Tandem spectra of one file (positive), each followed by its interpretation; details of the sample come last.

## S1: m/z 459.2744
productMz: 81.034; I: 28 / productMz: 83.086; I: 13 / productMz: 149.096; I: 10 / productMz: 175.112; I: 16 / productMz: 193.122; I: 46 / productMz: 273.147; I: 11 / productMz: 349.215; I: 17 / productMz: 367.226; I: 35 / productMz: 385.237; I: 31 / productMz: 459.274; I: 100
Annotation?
Fragment formulas: 367.226 C24H31O3+, 193.122 C12H17O2+. The ion is C27H39O6+. RT = 5.4 min

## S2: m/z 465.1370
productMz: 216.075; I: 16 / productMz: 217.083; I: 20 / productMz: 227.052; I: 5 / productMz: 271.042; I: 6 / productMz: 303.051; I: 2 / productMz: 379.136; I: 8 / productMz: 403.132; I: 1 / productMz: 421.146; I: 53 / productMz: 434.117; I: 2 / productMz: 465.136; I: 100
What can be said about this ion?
Ion C20H26NaO11+, likely [M+Na]+ of C20H26O11; structure open. RT = 5.5 min.
Candidates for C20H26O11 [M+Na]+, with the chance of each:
  CC=Cc1cc(OC)c(OC2OC(COC(=O)CC(=O)O)C(O)C(O)C2O)c(OC)c1 (in silico) 0.18
  something else 0.82

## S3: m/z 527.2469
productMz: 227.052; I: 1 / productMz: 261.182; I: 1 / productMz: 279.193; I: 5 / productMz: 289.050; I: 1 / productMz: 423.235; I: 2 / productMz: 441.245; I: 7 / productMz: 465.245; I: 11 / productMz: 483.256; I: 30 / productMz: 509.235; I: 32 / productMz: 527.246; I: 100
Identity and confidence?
Fragments: 509.235 C24H38NaO10+, 483.256 C23H40NaO9+, 465.245 C23H38NaO8+, 441.245 C21H38NaO8+. Ion C24H40NaO11+, likely [M+Na]+ of C24H40O11; structure open. RT = 5.4 min

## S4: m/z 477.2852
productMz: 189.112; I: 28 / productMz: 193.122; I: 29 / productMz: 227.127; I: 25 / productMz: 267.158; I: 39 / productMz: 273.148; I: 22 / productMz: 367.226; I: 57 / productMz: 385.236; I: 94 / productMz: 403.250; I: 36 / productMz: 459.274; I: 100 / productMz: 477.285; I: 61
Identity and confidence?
Assigned ions: 459.274 C27H39O6+, 403.250 C24H35O5+, 385.236 C24H33O4+, 367.226 C24H31O3+, 267.158 C15H23O4+, 193.122 C12H17O2+. The ion is C27H41O7+. RT = 5.4 min

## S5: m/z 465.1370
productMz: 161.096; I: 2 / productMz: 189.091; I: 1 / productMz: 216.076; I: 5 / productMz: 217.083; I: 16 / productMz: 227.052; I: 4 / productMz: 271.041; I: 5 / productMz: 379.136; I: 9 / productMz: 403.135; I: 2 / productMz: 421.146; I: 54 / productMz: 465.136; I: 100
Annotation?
Ion C20H26NaO11+, likely [M+Na]+ of C20H26O11; structure open. RT = 5.4 min.
Candidates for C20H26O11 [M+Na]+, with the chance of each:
  CC=Cc1cc(OC)c(OC2OC(COC(=O)CC(=O)O)C(O)C(O)C2O)c(OC)c1 (in silico) 0.18
  something else 0.82

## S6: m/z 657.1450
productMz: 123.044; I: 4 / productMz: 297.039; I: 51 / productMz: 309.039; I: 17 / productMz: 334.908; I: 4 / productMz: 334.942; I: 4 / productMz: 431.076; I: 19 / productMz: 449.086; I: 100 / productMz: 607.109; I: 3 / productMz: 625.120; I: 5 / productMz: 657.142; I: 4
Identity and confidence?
Main product ions: 449.086 C24H17O9+, 431.076 C24H15O8+, 297.039 C16H9O6+. Tentative composition C31H29O16+. RT = 5.0 min

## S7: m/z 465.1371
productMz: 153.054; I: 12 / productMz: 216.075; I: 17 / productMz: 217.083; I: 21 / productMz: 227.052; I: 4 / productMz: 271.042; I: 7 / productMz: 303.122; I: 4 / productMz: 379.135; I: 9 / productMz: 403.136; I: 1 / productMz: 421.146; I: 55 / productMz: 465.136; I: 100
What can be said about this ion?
Ion C20H26NaO11+, likely [M+Na]+ of C20H26O11; structure open. RT = 5.5 min.
Candidates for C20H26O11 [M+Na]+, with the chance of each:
  CC=Cc1cc(OC)c(OC2OC(COC(=O)CC(=O)O)C(O)C(O)C2O)c(OC)c1 (in silico) 0.18
  something else 0.82

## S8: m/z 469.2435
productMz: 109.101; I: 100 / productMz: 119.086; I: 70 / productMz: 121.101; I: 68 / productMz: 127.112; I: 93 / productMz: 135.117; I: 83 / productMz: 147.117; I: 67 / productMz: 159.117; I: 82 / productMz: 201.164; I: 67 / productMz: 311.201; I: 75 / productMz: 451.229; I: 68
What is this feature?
Tentative composition C24H37O9+. RT = 5.5 min

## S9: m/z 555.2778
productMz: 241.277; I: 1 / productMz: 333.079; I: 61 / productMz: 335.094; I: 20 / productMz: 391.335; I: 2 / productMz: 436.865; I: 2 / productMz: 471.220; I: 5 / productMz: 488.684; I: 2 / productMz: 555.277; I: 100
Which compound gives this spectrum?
Peaks explained: 471.220 C21H36NaO10+, 335.094 C11H20NaO10+, 333.079 C11H18NaO10+. Ion C26H44NaO11+, likely [M+Na]+ of C26H44O11; structure open. Class: Prenol lipids. RT = 5.3 min

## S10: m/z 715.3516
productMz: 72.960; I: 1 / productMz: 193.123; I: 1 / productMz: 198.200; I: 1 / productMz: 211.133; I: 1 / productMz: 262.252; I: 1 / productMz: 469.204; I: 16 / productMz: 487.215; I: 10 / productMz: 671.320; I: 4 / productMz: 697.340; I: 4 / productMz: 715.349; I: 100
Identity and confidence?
Unknown. RT = 5.4 min

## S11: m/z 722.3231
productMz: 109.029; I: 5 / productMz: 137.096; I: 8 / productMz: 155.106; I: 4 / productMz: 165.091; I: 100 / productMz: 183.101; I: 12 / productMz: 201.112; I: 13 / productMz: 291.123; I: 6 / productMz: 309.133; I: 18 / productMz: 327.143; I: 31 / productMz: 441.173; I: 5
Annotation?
Fragments: 327.143 C16H23O7+, 165.091 C10H13O2+. Ion C32H52NO17+, likely [M+NH4]+ of C32H48O17; structure open. RT = 5.1 min

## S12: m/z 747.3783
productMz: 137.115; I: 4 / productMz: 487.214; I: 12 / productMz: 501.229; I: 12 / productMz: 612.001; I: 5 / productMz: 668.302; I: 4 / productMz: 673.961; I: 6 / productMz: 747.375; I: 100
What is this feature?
Not annotated. RT = 5.4 min

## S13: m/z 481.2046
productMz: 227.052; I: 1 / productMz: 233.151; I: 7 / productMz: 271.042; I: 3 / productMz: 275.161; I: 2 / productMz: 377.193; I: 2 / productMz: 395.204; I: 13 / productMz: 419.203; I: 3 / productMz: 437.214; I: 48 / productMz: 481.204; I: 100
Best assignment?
Ion C22H34NaO10+, likely [M+Na]+ of C22H34O10; structure open. RT = 5.1 min.
Candidates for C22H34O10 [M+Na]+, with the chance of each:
  CC1=CC(=O)CC(C)(C)C1CCC(C)OC1OC(COC(=O)CC(=O)O)C(O)C(O)C1O 0.35
  something else 0.65

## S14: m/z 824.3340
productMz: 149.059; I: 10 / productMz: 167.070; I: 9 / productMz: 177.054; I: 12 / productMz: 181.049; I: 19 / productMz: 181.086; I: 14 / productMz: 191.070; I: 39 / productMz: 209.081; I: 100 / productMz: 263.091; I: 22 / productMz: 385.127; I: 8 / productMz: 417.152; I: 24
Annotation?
The ion is C39H54NO18+. Class: Lignan glycosides. RT = 5.1 min

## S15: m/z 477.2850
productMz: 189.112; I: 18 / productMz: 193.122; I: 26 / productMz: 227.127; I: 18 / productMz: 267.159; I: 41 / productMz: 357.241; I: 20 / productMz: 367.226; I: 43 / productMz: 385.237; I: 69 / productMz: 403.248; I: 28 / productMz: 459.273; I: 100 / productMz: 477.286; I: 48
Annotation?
The ion is C27H41O7+. RT = 5.4 min

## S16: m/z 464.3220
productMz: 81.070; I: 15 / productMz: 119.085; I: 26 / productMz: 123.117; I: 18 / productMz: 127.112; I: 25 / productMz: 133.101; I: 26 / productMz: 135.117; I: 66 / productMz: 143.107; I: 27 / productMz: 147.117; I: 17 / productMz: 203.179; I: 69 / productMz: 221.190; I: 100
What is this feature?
Ion C23H46NO8+, likely [M+NH4]+ of C23H42O8; structure open. RT = 5.1 min

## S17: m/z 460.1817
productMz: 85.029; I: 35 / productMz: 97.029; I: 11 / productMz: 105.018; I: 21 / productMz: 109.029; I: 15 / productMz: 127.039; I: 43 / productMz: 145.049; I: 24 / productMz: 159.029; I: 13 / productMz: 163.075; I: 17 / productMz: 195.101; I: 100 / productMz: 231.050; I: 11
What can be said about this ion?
Ion C20H30NO11+, likely [M+NH4]+ of C20H26O11; structure open. RT = 5.5 min.
Candidates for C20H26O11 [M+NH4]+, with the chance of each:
  C=CCc1cc(OC)c(OC2OC(COC(=O)CC(=O)O)C(O)C(O)C2O)c(OC)c1 (in silico) 0.11
  something else 0.89

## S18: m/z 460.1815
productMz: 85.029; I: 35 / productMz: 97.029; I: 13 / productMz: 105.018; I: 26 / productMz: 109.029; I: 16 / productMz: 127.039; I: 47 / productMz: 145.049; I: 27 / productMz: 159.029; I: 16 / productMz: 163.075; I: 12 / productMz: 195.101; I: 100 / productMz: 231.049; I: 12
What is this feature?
Ion C20H30NO11+, likely [M+NH4]+ of C20H26O11; structure open. RT = 5.4 min.
Candidates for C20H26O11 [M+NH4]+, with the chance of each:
  C=CCc1cc(OC)c(OC2OC(COC(=O)CC(=O)O)C(O)C(O)C2O)c(OC)c1 (in silico) 0.11
  something else 0.89

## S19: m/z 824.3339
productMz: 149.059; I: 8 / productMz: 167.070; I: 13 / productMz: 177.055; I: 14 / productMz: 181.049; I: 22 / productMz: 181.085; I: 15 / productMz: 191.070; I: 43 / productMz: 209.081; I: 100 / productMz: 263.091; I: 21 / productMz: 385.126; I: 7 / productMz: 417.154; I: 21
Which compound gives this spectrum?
Ion C39H54NO18+, likely [M+NH4]+ of C39H50O18; structure open. Class: Lignan glycosides. RT = 5.0 min.
Candidates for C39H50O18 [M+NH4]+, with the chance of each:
  COc1cc(C2OCC3C(c4cc(OC)c(OC(CO)C(O)c5cc(OC)c(OC6OC(CO)C(O)C(O)C6O)c(OC)c5)c(OC)c4)OCC23)cc(OC)c1O 0.09
  COc1cc(C(O)C(CO)Oc2c(OC)cc(C3OCC4C(c5cc(OC)c(OC6OC(CO)C(O)C(O)C6O)c(OC)c5)OCC34)cc2OC)cc(OC)c1O 0.07
  something else 0.84

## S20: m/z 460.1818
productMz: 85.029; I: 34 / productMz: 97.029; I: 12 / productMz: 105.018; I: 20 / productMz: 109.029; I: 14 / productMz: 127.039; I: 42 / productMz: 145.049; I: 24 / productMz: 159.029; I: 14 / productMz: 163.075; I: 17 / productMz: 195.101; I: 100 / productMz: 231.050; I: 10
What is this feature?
Peaks explained: 195.101 C11H15O3+, 145.049 C6H9O4+, 127.039 C6H7O3+, 85.029 C4H5O2+. Ion C20H30NO11+, likely [M+NH4]+ of C20H26O11; structure open. RT = 5.5 min.
Candidates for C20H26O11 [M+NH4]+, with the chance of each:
  C=CCc1cc(OC)c(OC2OC(COC(=O)CC(=O)O)C(O)C(O)C2O)c(OC)c1 (in silico) 0.11
  something else 0.89

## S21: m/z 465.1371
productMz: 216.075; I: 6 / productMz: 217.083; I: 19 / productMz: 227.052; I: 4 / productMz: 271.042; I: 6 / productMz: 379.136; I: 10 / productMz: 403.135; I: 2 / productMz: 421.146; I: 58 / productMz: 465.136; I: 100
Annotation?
Ion C20H26NaO11+, likely [M+Na]+ of C20H26O11; structure open. RT = 5.4 min.
Candidates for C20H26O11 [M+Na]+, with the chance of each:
  CC=Cc1cc(OC)c(OC2OC(COC(=O)CC(=O)O)C(O)C(O)C2O)c(OC)c1 (in silico) 0.18
  something else 0.82

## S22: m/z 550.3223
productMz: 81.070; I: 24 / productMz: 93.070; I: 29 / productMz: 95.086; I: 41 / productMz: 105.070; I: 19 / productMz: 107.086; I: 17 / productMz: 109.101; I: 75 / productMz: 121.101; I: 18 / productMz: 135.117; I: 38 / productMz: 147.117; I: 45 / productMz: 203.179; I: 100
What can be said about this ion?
Main product ions: 203.179 C15H23+, 147.117 C11H15+, 109.101 C8H13+, 95.086 C7H11+. Ion C26H48NO11+, likely [M+NH4]+ of C26H44O11; structure open. RT = 5.3 min

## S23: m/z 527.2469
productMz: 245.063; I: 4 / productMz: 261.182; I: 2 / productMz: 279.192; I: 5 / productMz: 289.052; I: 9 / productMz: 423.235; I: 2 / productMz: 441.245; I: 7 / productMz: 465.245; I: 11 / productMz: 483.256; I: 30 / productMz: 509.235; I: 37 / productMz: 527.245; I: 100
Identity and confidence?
Ion C24H40NaO11+, likely [M+Na]+ of C24H40O11; structure open. RT = 5.4 min

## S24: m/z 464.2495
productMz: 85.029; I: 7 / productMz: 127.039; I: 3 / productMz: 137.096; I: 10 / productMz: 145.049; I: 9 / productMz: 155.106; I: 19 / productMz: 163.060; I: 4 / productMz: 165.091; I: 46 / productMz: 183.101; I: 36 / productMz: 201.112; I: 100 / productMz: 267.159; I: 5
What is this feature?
Ion C21H38NO10+, likely [M+NH4]+ of C21H34O10; structure open. Class: Prenol lipids. RT = 5.4 min

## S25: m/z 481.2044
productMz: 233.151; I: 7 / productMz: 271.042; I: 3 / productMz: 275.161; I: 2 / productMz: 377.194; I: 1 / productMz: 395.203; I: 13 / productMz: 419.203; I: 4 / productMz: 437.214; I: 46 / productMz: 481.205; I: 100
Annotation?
Ion C22H34NaO10+, likely [M+Na]+ of C22H34O10; structure open. RT = 5.1 min.
Candidates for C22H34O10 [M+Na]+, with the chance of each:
  CC1=CC(=O)CC(C)(C)C1CCC(C)OC1OC(COC(=O)CC(=O)O)C(O)C(O)C1O 0.35
  something else 0.65

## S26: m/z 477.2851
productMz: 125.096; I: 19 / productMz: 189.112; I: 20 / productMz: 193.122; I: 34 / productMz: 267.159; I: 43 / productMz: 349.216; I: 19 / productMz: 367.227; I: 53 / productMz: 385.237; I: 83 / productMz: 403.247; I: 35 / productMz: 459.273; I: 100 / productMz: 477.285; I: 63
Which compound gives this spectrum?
The ion is C27H41O7+. RT = 5.4 min

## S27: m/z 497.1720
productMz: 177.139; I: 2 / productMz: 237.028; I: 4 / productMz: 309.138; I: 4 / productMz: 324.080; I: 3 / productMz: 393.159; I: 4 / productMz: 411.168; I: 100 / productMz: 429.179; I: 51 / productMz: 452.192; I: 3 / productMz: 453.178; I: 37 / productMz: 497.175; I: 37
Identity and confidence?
Not annotated. RT = 5.1 min

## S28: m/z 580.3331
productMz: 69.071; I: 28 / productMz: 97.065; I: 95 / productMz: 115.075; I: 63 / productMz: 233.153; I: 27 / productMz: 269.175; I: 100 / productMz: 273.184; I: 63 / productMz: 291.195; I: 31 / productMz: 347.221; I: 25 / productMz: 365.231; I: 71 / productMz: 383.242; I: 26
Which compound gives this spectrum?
Fragments: 291.195 C18H27O3+, 269.175 C15H25O4+, 115.075 C6H11O2+, 97.065 C6H9O+. Ion C27H50NO12+, likely [M+NH4]+ of C27H46O12; structure open. RT = 5.4 min

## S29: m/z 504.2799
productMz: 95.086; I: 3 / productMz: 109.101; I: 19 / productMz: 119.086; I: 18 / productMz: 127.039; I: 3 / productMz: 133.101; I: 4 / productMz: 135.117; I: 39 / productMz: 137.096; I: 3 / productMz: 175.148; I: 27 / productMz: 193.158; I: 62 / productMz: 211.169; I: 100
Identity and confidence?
Ion C24H42NO10+, likely [M+NH4]+ of C24H38O10; structure open. Class: Fatty Acyls. RT = 5.1 min

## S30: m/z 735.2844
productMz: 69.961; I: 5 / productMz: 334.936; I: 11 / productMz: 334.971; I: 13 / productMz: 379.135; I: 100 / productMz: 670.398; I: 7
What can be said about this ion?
Unassigned. RT = 5.2 min

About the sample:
Source: Ilex verticillata
Acquired on: Orbitrap Fusion
Setting: botanical garden, adult live plants
Material: leaf
Title: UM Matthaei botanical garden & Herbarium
Tags: Plant peptides
